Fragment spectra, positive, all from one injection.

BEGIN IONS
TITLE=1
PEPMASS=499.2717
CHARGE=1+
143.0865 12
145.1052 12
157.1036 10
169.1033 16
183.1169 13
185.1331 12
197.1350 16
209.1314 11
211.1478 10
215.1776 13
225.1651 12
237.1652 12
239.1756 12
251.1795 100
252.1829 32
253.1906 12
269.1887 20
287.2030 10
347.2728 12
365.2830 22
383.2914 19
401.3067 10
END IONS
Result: Ion formula C26H43O7S+; adduct and structure open. Likely class: Steroids and steroid derivatives. (p = 0.98). Elutes at 4.3 min.
Peak assignments: 143.0865 C11H11+ | 145.1052 C8H17S+ | 157.1036 C9H17S+ | 169.1033 C10H17S+ | 183.1169 C14H15+ | 185.1331 C14H17+ | 197.1350 C12H21S+ | 209.1314 C16H17+ | 211.1478 C16H19+ | 215.1776 C16H23+ | 251.1795 C19H23+ | 269.1887 C19H25O+ | 287.2030 C16H31O2S+ | 347.2728 C23H39S+ | 401.3067 C26H41O3+

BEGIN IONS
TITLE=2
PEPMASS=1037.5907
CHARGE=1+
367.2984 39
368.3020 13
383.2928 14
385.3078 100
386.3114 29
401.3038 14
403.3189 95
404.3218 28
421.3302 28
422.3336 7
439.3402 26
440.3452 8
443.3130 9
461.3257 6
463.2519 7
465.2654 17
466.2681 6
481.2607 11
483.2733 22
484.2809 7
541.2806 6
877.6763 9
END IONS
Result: Ion formula C52H93O16S2+; adduct and structure open. Likely class: Steroids and steroid derivatives. (p = 0.99). Elutes at 4.4 min.
Peak assignments: 367.2984 C26H39O+ | 383.2928 C26H39O2+ | 385.3078 C26H41O2+ | 401.3038 C26H41O3+ | 403.3189 C26H43O3+ | 443.3130 C28H43O4+
Chance of each structure for C26H46O8S [2M+H]+: CC(CCC(CCO)OS(=O)(=O)O)C1CCC2C3C(O)CC4CC(O)CCC4(C)C3CC(O)C12C: 0.30 | CC(CCC(O)CCOS(=O)(=O)O)C1CCC2C3C(O)CC4CC(O)CCC4(C)C3CC(O)C12C (in silico): 0.03 | other: 0.67

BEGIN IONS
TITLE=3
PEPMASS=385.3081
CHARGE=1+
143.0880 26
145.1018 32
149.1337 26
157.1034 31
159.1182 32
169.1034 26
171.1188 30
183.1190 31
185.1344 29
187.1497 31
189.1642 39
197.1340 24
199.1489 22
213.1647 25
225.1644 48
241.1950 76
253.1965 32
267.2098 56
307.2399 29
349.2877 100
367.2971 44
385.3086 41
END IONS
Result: Ion formula C26H41O2+; adduct and structure open. Likely class: Steroids and steroid derivatives. (p = 0.98). Elutes at 4.5 min.
Peak assignments: 145.1018 C11H13+ | 149.1337 C11H17+ | 187.1497 C14H19+ | 189.1642 C14H21+ | 197.1340 C15H17+ | 199.1489 C15H19+ | 213.1647 C16H21+ | 225.1644 C17H21+ | 241.1950 C18H25+ | 253.1965 C19H25+ | 267.2098 C20H27+ | 307.2399 C23H31+ | 349.2877 C26H37+ | 367.2971 C26H39O+ | 385.3086 C26H41O2+ (precursor)

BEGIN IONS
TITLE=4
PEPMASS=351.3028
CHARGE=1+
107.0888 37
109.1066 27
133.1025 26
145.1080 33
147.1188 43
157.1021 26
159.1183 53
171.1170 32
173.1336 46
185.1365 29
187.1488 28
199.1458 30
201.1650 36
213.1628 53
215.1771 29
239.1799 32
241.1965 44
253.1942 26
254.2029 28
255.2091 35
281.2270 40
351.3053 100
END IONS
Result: Ion formula C26H39+; adduct and structure open. Likely class: Steroids and steroid derivatives. (p = 0.94). Elutes at 4.8 min.
Peak assignments: 133.1025 C10H13+ | 157.1021 C12H13+ | 171.1170 C13H15+ | 173.1336 C13H17+ | 187.1488 C14H19+ | 201.1650 C15H21+ | 213.1628 C16H21+ | 215.1771 C16H23+ | 239.1799 C18H23+ | 241.1965 C18H25+ | 253.1942 C19H25+ | 255.2091 C19H27+ | 281.2270 C21H29+ | 351.3053 C26H39+ (precursor)

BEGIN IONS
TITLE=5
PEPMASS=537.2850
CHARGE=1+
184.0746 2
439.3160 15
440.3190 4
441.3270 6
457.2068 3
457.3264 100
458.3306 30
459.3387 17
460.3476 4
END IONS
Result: Ion C27H46NaO7S+, likely [M+Na]+ of C27H46O7S; structure open. Likely class: Steroids and steroid derivatives. (p = 0.99). Elutes at 5.2 min.
Peak assignments: 439.3160 C27H44NaO3+ | 457.3264 C27H46NaO4+

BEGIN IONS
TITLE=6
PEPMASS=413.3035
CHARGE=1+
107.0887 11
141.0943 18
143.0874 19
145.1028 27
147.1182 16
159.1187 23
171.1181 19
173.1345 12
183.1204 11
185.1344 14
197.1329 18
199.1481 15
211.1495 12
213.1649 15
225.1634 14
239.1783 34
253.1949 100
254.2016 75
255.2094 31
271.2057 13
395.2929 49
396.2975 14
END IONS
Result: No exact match. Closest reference: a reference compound, COC(=O)C(C)=CCCC(C)C1CCC2C3C(O)CC4CC(O)CCC4(C)C3CC(O)C12C ([M+H-2H2O]+ 427.3207), shifted by -14.0157 (-CH2). Ion formula C27H41O3+. The scaffold is a hypothesis. Elutes at 5.6 min.
Peak assignments: 171.1181 C13H15+ | 197.1329 C15H17+ | 199.1481 C15H19+ | 211.1495 C16H19+ | 213.1649 C16H21+ | 225.1634 C17H21+ | 239.1783 C18H23+ | 253.1949 C19H25+ | 255.2094 C19H27+ | 395.2929 C27H39O2+

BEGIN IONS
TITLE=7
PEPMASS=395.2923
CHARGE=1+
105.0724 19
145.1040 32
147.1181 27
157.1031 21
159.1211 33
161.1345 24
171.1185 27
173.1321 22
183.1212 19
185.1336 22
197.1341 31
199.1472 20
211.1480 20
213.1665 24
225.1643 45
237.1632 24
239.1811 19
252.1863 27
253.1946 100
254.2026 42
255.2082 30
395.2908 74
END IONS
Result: Ion formula C27H39O2+; adduct and structure open. (p = 1.00) Co-elutes with scan 6, which gives this ion as a fragment: possibly formed in the source. Elutes at 5.6 min.
Peak assignments: 147.1181 C11H15+ | 173.1321 C13H17+ | 185.1336 C14H17+ | 199.1472 C15H19+ | 211.1480 C16H19+ | 225.1643 C17H21+ | 237.1632 C18H21+ | 239.1811 C18H23+ | 253.1946 C19H25+ | 255.2082 C19H27+ | 395.2908 C27H39O2+ (precursor)

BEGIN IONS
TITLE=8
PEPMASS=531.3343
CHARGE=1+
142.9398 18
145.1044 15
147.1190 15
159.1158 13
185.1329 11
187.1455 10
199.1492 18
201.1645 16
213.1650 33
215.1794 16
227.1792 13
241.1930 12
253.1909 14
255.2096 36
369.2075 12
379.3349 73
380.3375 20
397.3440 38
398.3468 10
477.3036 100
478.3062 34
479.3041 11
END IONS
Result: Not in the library, but it fragments like a known compound (CC(CCCC(C)(O)COS(=O)(=O)O)C1CCC2C3C(O)CC4CC(O)CCC4(C)C3CC(O)C12C) offset by -1.9793 = +CH2 -O. Ion C28H51O7S+, neutral C28H50O7S. Treat the relationship as a lead only. Elutes at 5.7 min.
Peak assignments: 145.1044 C8H17S+ | 147.1190 C8H19S+ | 159.1158 C12H15+ | 185.1329 C14H17+ | 201.1645 C15H21+ | 215.1794 C16H23+ | 227.1792 C17H23+ | 241.1930 C18H25+ | 255.2096 C19H27+ | 477.3036 C28H45O4S+

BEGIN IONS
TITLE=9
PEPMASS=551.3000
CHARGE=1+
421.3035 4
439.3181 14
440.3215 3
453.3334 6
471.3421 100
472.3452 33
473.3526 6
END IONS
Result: Ion C28H48NaO7S+, likely [M+Na]+ of C28H48O7S; structure open. Likely class: Steroids and steroid derivatives. (p = 0.98). Elutes at 5.8 min.
Peak assignments: 453.3334 C28H46NaO3+ | 471.3421 C28H48NaO4+

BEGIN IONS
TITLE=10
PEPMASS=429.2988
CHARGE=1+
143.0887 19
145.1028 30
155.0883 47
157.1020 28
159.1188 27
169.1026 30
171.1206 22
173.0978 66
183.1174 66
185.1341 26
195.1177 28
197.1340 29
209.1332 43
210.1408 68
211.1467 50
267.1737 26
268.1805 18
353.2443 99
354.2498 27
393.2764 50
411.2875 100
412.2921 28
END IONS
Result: Ion formula C27H41O4+; adduct and structure open. Likely class: Steroids and steroid derivatives. (p = 1.00). Elutes at 6.0 min.
Peak assignments: 157.1020 C12H13+ | 183.1174 C14H15+ | 195.1177 C15H15+ | 197.1340 C15H17+ | 209.1332 C16H17+ | 211.1467 C16H19+ | 267.1737 C19H23O+ | 353.2443 C24H33O2+ | 393.2764 C27H37O2+ | 411.2875 C27H39O3+

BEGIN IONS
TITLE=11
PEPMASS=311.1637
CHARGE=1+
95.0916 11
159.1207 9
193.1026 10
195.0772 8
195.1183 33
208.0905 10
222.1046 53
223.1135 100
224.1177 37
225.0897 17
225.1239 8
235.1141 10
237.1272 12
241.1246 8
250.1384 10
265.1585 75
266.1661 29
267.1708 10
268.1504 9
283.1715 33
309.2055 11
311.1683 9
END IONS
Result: Ion formula C20H23O3+; adduct and structure open. (p = 0.90). Elutes at 6.1 min.
Peak assignments: 193.1026 C15H13+ | 195.1183 C15H15+ | 223.1135 C16H15O+ | 225.0897 C15H13O2+ | 237.1272 C17H17O+ | 265.1585 C19H21O+ | 283.1715 C19H23O2+

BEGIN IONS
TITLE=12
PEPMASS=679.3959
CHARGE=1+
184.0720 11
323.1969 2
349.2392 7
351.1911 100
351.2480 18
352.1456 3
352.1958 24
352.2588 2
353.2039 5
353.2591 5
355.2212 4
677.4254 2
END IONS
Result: Ion C42H56NaO6+, likely [2M+Na]+ of C21H28O3; structure open. Likely class: Prenol lipids. Another ion of the same compound would help confirm this. (p = 0.93). Elutes at 6.6 min.
Peak assignments: 349.2392 C21H33O4+ | 351.1911 C21H28NaO3+ | 351.2480 C19H36NaO4+ | 355.2212 C21H32NaO3+

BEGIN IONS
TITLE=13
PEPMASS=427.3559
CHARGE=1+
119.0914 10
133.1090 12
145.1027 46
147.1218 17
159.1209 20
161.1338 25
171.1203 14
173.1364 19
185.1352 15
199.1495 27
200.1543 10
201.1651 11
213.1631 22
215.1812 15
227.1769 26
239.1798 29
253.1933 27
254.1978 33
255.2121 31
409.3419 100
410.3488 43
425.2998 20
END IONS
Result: Ion formula C29H47O2+; adduct and structure open. Likely class: Steroids and steroid derivatives. (p = 0.99). Elutes at 6.6 min.
Peak assignments: 161.1338 C12H17+ | 199.1495 C15H19+ | 201.1651 C15H21+ | 213.1631 C16H21+ | 227.1769 C17H23+ | 239.1798 C18H23+ | 253.1933 C19H25+ | 255.2121 C19H27+ | 409.3419 C29H45O+

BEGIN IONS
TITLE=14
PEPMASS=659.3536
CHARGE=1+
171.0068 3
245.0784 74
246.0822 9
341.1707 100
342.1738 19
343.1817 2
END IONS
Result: Ion formula C38H52NaO8+; adduct and structure open. Likely class: Benzene and substituted derivatives. (p = 0.98). Elutes at 6.9 min.
Peak assignments: 341.1707 C19H26NaO4+

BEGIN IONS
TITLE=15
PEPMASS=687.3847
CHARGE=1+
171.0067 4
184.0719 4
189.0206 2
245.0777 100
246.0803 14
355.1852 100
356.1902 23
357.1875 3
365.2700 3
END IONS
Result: Ion formula C40H56NaO8+; adduct and structure open. Likely class: Benzene and substituted derivatives. (p = 0.97). Elutes at 7.2 min.
Peak assignments: 245.0777 C12H14NaO4+ | 355.1852 C20H28NaO4+

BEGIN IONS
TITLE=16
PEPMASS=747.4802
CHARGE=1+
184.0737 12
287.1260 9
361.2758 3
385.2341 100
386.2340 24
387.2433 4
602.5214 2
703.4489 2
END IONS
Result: Ion formula C44H68NaO8+; adduct and structure open. Likely class: Benzene and substituted derivatives. (p = 0.96). Elutes at 7.8 min.

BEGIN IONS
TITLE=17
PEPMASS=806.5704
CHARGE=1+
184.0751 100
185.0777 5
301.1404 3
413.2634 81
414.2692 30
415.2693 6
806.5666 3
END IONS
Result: phosphatidylcholine; PC 38:6; C46H80NO8P; [M+H]+. Elutes at 8.0 min.
Peak assignments: 184.0751 C12H10NO+

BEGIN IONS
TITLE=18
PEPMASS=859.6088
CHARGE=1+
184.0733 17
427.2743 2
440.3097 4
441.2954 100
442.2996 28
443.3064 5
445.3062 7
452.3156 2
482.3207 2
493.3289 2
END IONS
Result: Ion formula C52H84NaO8+; adduct and structure open. Likely class: Benzene and substituted derivatives. (p = 0.99). Elutes at 8.4 min.

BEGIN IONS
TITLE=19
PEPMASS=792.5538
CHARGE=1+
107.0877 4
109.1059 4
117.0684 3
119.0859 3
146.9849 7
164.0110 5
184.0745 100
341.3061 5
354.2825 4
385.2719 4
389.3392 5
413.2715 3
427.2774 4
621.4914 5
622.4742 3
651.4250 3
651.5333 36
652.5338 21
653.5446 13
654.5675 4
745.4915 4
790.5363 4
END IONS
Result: Ion formula C45H79NO8P+; adduct and structure open. Likely class: Glycerophospholipids. (p = 0.97). Elutes at 8.4 min.
Peak assignments: 146.9849 C4H4O4P+ | 164.0110 C4H7NO4P+ | 341.3061 C21H41O3+ | 389.3392 C26H45O2+ | 621.4914 C41H65O4+ | 651.5333 C43H71O4+

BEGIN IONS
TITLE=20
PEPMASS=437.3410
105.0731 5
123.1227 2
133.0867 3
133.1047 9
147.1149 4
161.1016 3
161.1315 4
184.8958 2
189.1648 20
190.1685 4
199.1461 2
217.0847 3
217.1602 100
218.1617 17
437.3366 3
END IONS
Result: Unknown. Elutes at 8.6 min.

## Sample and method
Source given for the study: animalia
Instrument: maXis
Preparation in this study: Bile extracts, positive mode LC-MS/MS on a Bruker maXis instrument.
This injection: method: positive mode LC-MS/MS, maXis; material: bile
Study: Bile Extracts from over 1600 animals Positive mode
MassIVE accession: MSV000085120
